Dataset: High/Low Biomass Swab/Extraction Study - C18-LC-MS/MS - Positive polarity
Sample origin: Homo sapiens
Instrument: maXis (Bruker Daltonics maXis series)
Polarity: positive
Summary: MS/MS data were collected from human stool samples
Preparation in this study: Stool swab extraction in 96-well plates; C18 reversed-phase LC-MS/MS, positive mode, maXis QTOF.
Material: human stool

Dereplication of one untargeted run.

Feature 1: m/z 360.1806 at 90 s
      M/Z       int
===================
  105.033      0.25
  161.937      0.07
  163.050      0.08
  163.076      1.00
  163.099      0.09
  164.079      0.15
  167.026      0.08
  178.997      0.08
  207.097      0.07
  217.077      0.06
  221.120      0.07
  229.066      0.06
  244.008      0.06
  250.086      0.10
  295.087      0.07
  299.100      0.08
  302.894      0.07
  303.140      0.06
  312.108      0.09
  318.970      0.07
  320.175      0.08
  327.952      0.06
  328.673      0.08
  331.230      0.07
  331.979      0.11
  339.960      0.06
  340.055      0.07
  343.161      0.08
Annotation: Fragment formulas: 229.066 C17H9O+, 163.076 C10H11O2+, 105.033 C7H5O+. The ion is C20H26NO5+. Confidence 0.95.

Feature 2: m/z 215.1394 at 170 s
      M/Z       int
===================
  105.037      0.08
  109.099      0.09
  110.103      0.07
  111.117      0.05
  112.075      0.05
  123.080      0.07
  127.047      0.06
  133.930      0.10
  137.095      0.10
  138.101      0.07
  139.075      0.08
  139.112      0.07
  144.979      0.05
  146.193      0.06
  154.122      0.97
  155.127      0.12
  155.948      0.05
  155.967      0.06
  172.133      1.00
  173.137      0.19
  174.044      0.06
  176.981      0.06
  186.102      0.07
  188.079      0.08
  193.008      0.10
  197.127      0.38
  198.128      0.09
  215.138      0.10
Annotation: Assigned ions: 197.127 C10H17N2O2+, 172.133 C9H18NO2+, 154.122 C9H16NO+, 139.112 C9H15O+, 139.075 C8H11O2+, 123.080 C8H11O+. C10H19N2O3+; most likely C10H18N2O3 as [M+H]+. No structure assigned. Confidence 0.94.
Ranked candidates for C10H18N2O3 [M+H]+: 0.37 Dethiobiotin, CC1NC(=O)NC1CCCCCC(=O)O; 0.16 2-[1-[(carbamoylamino)methyl]cyclohexyl]acetic acid, NC(=O)NCC1(CC(=O)O)CCCCC1; 0.47 other

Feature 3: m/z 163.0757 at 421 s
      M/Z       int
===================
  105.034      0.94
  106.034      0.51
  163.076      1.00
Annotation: The ion is C10H11O2+. Possibly formed in the source. Confidence 1.00.

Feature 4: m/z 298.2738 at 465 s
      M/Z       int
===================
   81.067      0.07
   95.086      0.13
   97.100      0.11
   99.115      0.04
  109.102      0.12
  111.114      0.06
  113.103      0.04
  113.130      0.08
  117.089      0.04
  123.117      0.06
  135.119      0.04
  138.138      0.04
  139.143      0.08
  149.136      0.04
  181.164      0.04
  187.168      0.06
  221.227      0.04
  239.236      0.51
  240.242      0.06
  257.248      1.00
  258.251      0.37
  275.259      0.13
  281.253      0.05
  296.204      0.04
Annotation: Fragment formulas: 257.248 C16H33O2+, 239.236 C16H31O+. The ion is C18H36NO2+. Confidence 0.95.

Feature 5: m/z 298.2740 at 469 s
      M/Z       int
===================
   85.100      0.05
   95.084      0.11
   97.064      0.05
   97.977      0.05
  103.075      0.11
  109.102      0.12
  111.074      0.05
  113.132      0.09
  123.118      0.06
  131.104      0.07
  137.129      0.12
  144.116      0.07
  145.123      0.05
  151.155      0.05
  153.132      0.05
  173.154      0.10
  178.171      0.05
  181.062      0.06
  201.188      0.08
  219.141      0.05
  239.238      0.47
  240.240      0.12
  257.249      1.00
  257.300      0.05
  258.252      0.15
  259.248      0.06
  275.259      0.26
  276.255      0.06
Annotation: The ion is C18H36NO2+. Confidence 0.95.
